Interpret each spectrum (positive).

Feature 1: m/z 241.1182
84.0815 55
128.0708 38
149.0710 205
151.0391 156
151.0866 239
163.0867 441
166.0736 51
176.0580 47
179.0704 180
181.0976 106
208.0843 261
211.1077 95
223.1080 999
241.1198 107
C11H17N2O4+; most likely C11H16N2O4 as [M+H]+. No structure assigned. Confidence 0.96. Elutes at 2.0 min.
Peak assignments: 84.0815 = C5H10N+ (loss of C6H7NO4); 149.0710 = C8H9N2O+ (loss of C3H8O3); 151.0391 = C8H7O3+ (loss of C3H10N2O); 151.0866 = C8H11N2O+ (loss of C3H6O3); 163.0867 = C9H11N2O+ (loss of C2H6O3); 179.0704 = C10H11O3+ (loss of CH6N2O); 181.0976 = C9H13N2O2+ (loss of C2H4O2); 208.0843 = C10H12N2O3+•; 211.1077 = C10H15N2O3+ (loss of CH2O); 223.1080 = C11H15N2O3+ (loss of H2O); 241.1198 = C11H17N2O4+ (precursor)

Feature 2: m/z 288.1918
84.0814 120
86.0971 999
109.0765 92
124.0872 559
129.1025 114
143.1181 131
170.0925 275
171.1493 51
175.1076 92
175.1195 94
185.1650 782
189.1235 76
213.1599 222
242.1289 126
C13H26N3O4+; most likely C13H25N3O4 as [M+H]+. No structure assigned. Confidence 1.00. Elutes at 2.0 min.
Peak assignments: 84.0814 = C5H10N+; 86.0971 = C5H12N+; 109.0765 = C6H9N2+ (loss of C7H17NO4); 124.0872 = C6H10N3+ (loss of C7H16O4); 129.1025 = C6H13N2O+ (loss of C7H13NO3); 143.1181 = C7H15N2O+ (loss of C6H11NO3); 170.0925 = C7H12N3O2+ (loss of C6H14O2); 171.1493 = C9H19N2O+ (loss of C4H7NO3); 175.1076 = C7H15N2O3+ (loss of C6H11NO); 185.1650 = C10H21N2O+ (loss of C3H5NO3); 189.1235 = C8H17N2O3+ (loss of C5H9NO); 213.1599 = C11H21N2O2+ (loss of C2H5NO2)

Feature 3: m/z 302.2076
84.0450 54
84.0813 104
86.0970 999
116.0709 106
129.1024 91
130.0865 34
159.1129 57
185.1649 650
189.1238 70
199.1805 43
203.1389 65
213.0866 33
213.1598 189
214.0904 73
C14H28N3O4+; most likely C14H27N3O4 as [M+H]+. No structure assigned. Confidence 0.99. Elutes at 2.0 min.
Peak assignments: 84.0450 = C4H6NO+; 84.0813 = C5H10N+; 86.0970 = C5H12N+; 116.0709 = C5H10NO2+ (loss of C9H18N2O2); 129.1024 = C6H13N2O+ (loss of C8H15NO3); 159.1129 = C7H15N2O2+ (loss of C7H13NO2); 185.1649 = C10H21N2O+ (loss of C4H7NO3); 189.1238 = C8H17N2O3+ (loss of C6H11NO); 199.1805 = C11H23N2O+ (loss of C3H5NO3); 203.1389 = C9H19N2O3+ (loss of C5H9NO); 213.1598 = C11H21N2O2+ (loss of C3H7NO2)
Candidates for C14H27N3O4 [M+H]+, with the chance of each: Ile-Val-Ala, CCC(C)C(N)C(=O)NC(C(=O)NC(C)C(=O)O)C(C)C: 0.06; Leu-Val-Ala, CC(C)CC(N)C(=O)NC(C(=O)NC(C)C(=O)O)C(C)C: 0.04; not listed: 0.90

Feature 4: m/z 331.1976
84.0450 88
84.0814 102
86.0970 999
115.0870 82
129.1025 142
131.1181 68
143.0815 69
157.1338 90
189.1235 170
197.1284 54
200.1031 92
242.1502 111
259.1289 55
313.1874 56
C14H27N4O5+; most likely C14H26N4O5 as [M+H]+. No structure assigned. Confidence 0.97. Elutes at 2.0 min.
Peak assignments: 84.0450 = C4H6NO+; 84.0814 = C5H10N+; 86.0970 = C5H12N+; 115.0870 = C5H11N2O+; 129.1025 = C6H13N2O+; 131.1181 = C6H15N2O+; 143.0815 = C6H11N2O2+ (loss of C8H16N2O3); 157.1338 = C8H17N2O+ (loss of C6H10N2O4); 189.1235 = C8H17N2O3+ (loss of C6H10N2O2); 197.1284 = C10H17N2O2+ (loss of C4H10N2O3); 200.1031 = C8H14N3O3+ (loss of C6H13NO2); 242.1502 = C11H20N3O3+ (loss of C3H7NO2); 259.1289 = C11H19N2O5+ (loss of C3H8N2); 313.1874 = C14H25N4O4+ (loss of H2O)

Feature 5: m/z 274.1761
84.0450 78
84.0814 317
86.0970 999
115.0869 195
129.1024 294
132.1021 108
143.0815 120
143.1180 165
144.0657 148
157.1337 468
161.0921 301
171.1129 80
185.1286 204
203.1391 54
C12H24N3O4+; most likely C12H23N3O4 as [M+H]+. No structure assigned. Class: Polypeptides. Confidence 0.98. Elutes at 2.0 min.
Peak assignments: 84.0450 = C4H6NO+ (loss of C8H18N2O3); 84.0814 = C5H10N+ (loss of C7H14N2O4); 86.0970 = C5H12N+ (loss of C7H12N2O4); 115.0869 = C5H11N2O+ (loss of C7H13NO3); 129.1024 = C6H13N2O+ (loss of C6H11NO3); 132.1021 = C6H14NO2+ (loss of C6H10N2O2); 143.0815 = C6H11N2O2+ (loss of C6H13NO2); 143.1180 = C7H15N2O+ (loss of C5H9NO3); 144.0657 = C6H10NO3+ (loss of C6H14N2O); 157.1337 = C8H17N2O+ (loss of C4H7NO3); 161.0921 = C6H13N2O3+ (loss of C6H11NO); 171.1129 = C8H15N2O2+ (loss of C4H9NO2); 185.1286 = C9H17N2O2+ (loss of C3H7NO2); 203.1391 = C9H19N2O3+ (loss of C3H5NO)
Candidates for C12H23N3O4 [M+H]+, with the chance of each: Leu-Ala-Ala, CC(C)CC(N)C(=O)NC(C)C(=O)NC(C)C(=O)O: 0.16; Ile-Ala-Ala, CCC(C)C(N)C(=O)NC(C)C(=O)NC(C)C(=O)O: 0.15; not listed: 0.69

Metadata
Source given for the study: environmental samples
Acquired on: Q Exactive
Preparation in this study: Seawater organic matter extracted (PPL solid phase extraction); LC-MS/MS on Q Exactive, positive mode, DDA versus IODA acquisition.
Material: seawater dissolved organic matter
Method: DDA acquisition, positive mode
Title: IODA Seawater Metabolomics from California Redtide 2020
